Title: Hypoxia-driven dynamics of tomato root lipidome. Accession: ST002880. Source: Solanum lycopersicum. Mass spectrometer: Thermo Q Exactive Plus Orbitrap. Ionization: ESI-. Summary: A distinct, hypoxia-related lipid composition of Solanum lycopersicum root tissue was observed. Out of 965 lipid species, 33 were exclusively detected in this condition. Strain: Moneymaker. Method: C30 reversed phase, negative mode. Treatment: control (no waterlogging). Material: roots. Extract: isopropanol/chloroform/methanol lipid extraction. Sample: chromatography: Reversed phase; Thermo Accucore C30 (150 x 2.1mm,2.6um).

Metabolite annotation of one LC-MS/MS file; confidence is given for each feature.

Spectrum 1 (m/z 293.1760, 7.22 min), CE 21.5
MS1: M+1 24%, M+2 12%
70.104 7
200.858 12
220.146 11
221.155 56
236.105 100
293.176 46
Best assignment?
Likely formula C17H26O4 ([M-H]-, ion C17H25O4-). Confidence 0.98.
Chance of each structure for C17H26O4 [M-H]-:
- CC(C)(C)C1=CC(O)(CCC(=O)O)C=C(C(C)(C)C)C1=O: 0.36
- CCOC(=O)C1=CC(O)(C(C)(C)C)C(=O)C(C(C)(C)C)=C1: 0.04
- (3,5-ditert-butyl-4-hydroxyphenyl) 3-hydroxypropanoate, CC(C)(C)c1cc(OC(=O)CCO)cc(C(C)(C)C)c1O: 0.04
- not listed: 0.56

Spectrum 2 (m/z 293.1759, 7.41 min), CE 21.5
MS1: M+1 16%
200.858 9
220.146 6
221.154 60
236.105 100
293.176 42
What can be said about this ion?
Composition C17H25O4-; not identified further. Confidence 1.00.

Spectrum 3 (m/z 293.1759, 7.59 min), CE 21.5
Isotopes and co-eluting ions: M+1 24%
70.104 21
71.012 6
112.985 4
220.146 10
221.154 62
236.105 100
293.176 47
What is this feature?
Likely formula C17H26O4 ([M-H]-, ion C17H25O4-). Confidence 0.98.
Chance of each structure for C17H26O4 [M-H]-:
- CC(C)(C)C1=CC(O)(CCC(=O)O)C=C(C(C)(C)C)C1=O: 0.36
- CCOC(=O)C1=CC(O)(C(C)(C)C)C(=O)C(C(C)(C)C)=C1: 0.04
- (3,5-ditert-butyl-4-hydroxyphenyl) 3-hydroxypropanoate, CC(C)(C)c1cc(OC(=O)CCO)cc(C(C)(C)C)c1O: 0.04
- not listed: 0.56

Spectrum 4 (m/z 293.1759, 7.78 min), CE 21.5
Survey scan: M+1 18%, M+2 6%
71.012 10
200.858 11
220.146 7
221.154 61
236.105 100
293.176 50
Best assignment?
Likely formula C17H26O4 ([M-H]-, ion C17H25O4-). Confidence 0.99.
Chance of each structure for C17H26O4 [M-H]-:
- CC(C)(C)C1=CC(O)(CCC(=O)O)C=C(C(C)(C)C)C1=O: 0.37
- CCOC(=O)C1=CC(O)(C(C)(C)C)C(=O)C(C(C)(C)C)=C1: 0.04
- (3,5-ditert-butyl-4-hydroxyphenyl) 3-hydroxypropanoate, CC(C)(C)c1cc(OC(=O)CCO)cc(C(C)(C)C)c1O: 0.04
- not listed: 0.55

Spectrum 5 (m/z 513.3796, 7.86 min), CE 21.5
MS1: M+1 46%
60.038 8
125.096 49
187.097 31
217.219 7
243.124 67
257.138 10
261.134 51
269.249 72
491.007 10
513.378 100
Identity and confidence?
Fragment formulas: 269.249 C17H33O2-, 243.124 C12H19O5-. Composition C29H53O7-; not identified further. Class: Glycerolipids. Confidence 0.99.

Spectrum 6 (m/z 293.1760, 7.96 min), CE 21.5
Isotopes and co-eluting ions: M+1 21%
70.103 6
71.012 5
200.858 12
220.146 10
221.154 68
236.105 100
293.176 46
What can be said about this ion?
Likely formula C17H26O4 ([M-H]-, ion C17H25O4-). Confidence 0.98.
Chance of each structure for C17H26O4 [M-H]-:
- CC(C)(C)C1=CC(O)(CCC(=O)O)C=C(C(C)(C)C)C1=O: 0.37
- CCOC(=O)C1=CC(O)(C(C)(C)C)C(=O)C(C(C)(C)C)=C1: 0.04
- (3,5-ditert-butyl-4-hydroxyphenyl) 3-hydroxypropanoate, CC(C)(C)c1cc(OC(=O)CCO)cc(C(C)(C)C)c1O: 0.04
- not listed: 0.55

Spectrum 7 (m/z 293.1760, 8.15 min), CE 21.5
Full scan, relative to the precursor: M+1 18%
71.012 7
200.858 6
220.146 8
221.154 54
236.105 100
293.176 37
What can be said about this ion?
Likely formula C17H26O4 ([M-H]-, ion C17H25O4-). Confidence 0.99.
Chance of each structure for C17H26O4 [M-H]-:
- CC(C)(C)C1=CC(O)(CCC(=O)O)C=C(C(C)(C)C)C1=O: 0.37
- CCOC(=O)C1=CC(O)(C(C)(C)C)C(=O)C(C(C)(C)C)=C1: 0.04
- (3,5-ditert-butyl-4-hydroxyphenyl) 3-hydroxypropanoate, CC(C)(C)c1cc(OC(=O)CCO)cc(C(C)(C)C)c1O: 0.04
- not listed: 0.55

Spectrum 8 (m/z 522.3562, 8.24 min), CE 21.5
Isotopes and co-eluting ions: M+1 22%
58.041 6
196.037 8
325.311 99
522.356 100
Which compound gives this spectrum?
Lipid: LPE 21:0 (C26H54NO7P, [M-H]-). Branching and the place of the chain on the backbone are not determined.

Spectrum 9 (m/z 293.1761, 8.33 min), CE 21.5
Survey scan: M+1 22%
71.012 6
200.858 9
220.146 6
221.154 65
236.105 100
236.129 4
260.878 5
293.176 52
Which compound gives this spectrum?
Likely formula C17H26O4 ([M-H]-, ion C17H25O4-). Confidence 0.99.
Chance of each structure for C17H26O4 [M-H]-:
- CC(C)(C)C1=CC(O)(CCC(=O)O)C=C(C(C)(C)C)C1=O: 0.37
- CCOC(=O)C1=CC(O)(C(C)(C)C)C(=O)C(C(C)(C)C)=C1: 0.04
- (3,5-ditert-butyl-4-hydroxyphenyl) 3-hydroxypropanoate, CC(C)(C)c1cc(OC(=O)CCO)cc(C(C)(C)C)c1O: 0.04
- not listed: 0.55

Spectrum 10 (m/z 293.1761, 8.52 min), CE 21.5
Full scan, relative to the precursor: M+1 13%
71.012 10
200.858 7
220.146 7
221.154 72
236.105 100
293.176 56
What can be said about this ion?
Likely formula C17H26O4 ([M-H]-, ion C17H25O4-). Confidence 0.99.
Chance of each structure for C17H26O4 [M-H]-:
- CC(C)(C)C1=CC(O)(CCC(=O)O)C=C(C(C)(C)C)C1=O: 0.37
- CCOC(=O)C1=CC(O)(C(C)(C)C)C(=O)C(C(C)(C)C)=C1: 0.04
- (3,5-ditert-butyl-4-hydroxyphenyl) 3-hydroxypropanoate, CC(C)(C)c1cc(OC(=O)CCO)cc(C(C)(C)C)c1O: 0.04
- not listed: 0.55

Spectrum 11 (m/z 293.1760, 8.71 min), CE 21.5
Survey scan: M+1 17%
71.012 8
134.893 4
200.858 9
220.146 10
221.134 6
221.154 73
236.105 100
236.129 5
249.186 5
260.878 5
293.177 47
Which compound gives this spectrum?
Composition C17H25O4-; not identified further. Confidence 1.00.

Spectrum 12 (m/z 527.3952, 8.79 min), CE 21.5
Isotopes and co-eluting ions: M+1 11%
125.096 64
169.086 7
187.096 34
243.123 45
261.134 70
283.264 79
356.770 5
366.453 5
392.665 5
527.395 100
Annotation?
Composition C30H55O7-; not identified further. Confidence 1.00.
